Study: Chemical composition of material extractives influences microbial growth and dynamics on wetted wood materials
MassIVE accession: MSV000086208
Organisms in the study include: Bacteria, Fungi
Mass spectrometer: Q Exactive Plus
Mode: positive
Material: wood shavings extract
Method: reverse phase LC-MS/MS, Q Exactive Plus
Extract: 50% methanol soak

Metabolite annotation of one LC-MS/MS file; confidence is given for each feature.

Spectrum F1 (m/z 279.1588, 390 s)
57.0701[7] <C4H9+>
127.0658[2]
129.8970[3]
135.8384[4]
138.9674[6]
143.8589[5]
143.8700[3]
148.1485[2]
149.0231[100] <C8H5O3+>
149.9046[2]
150.0267[4]
150.8157[2]
160.2105[4]
162.1897[3]
Best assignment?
C16H23O4+; most likely C16H22O4 as [M+H]+. No structure assigned. (p = 0.93).
Structure candidates for C16H22O4 [M+H]+, most likely first: Dibutyl phthalate, CCCCOC(=O)c1ccccc1C(=O)OCCCC (43%); Diisobutyl phthalate, CC(C)COC(=O)c1ccccc1C(=O)OCC(C)C (9%); Octyl hydrogen phthalate, CCCCCCCCOC(=O)c1ccccc1C(=O)O (3%); other (45%)

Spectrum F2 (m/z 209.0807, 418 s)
57.0699[3]
59.0493[29] <C3H7O+>
73.0647[3]
84.9596[74]
95.0853[3]
101.0592[3]
103.0541[3]
121.0640[3]
125.9860[15]
135.0801[4]
149.0594[27] <C9H9O2+>
151.0385[3]
153.0540[3]
163.0752[2]
167.0701[100] <C9H11O3+>
168.0745[3]
177.0544[16] <C10H9O3+>
181.0487[3]
191.0706[3]
209.0797[2] <C11H13O4+ (precursor)>
Annotation?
The ion is C11H13O4+. (p = 1.00)

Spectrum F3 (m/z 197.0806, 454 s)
73.0283[15] <C3H5O2+>
81.0697[3]
83.9296[3]
94.9651[5]
95.0851[6] <C7H11+>
113.9405[7]
113.9636[13]
115.9640[4]
119.0492[4] <C8H7O+>
125.0596[33] <C7H9O2+>
126.9554[5]
126.9722[3]
137.0596[9] <C8H9O2+>
147.0438[100] <C9H7O2+>
148.0470[7]
151.0388[94] <C8H7O3+>
151.0750[21] <C9H11O2+>
152.0427[4]
179.0700[54] <C10H11O3+>
180.0738[6]
197.0808[8] <C10H13O4+ (precursor)>
What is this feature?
C10H13O4+; most likely C10H12O4 as [M+H]+. No structure assigned. (p = 0.97).
Structure candidates for C10H12O4 [M+H]+, most likely first: beta-Hydroxypropiovanillone, COc1cc(C(=O)CCO)ccc1O (49%); 2,4'-dihydroxy-3'-methoxypropiophenone, COc1cc(C(=O)C(C)O)ccc1O (10%); other (41%)

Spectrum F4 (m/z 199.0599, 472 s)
55.9346[6]
67.0542[2]
69.0699[19] <C5H9+>
70.9580[5]
74.0963[6]
77.0384[4]
81.0696[2]
83.0854[2]
88.9682[3]
89.9397[4]
93.0698[2]
95.0490[21] <C6H7O+>
96.9608[40]
107.9503[5]
111.1167[10]
113.9636[6]
114.9714[12]
117.9346[15]
121.1013[3]
123.0438[9] <C7H7O2+>
128.9505[41]
135.9452[10]
140.0466[100]
141.0497[5]
155.0701[16] <C8H11O3+>
158.9610[14]
163.1475[2]
181.0494[5] <C9H9O4+>
Identity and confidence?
C9H11O5+; most likely C9H10O5 as [M+H]+. No structure assigned. (p = 0.99).
Structure candidates for C9H10O5 [M+H]+, most likely first: Syringic acid, COc1cc(C(=O)O)cc(OC)c1O (16%); 3-Hydroxy-4,5-dimethoxybenzoic acid, COc1cc(C(=O)O)cc(O)c1OC (14%); other (70%)

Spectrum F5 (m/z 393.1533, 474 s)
55.0179[4]
73.0283[25] <C3H5O2+>
93.0334[6] <C6H5O+>
110.0363[5]
125.0595[95] <C7H9O2+>
126.0626[4]
137.0597[8] <C8H9O2+>
147.0438[3]
149.0233[8] <C8H5O3+>
149.0596[4]
150.0269[5]
151.0387[100] <C8H7O3+>
151.0748[5] <C9H11O2+>
179.0699[70] <C10H11O3+>
180.0737[4]
197.0805[56] <C10H13O4+>
Identity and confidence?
The ion is C20H25O8+. (p = 1.00)
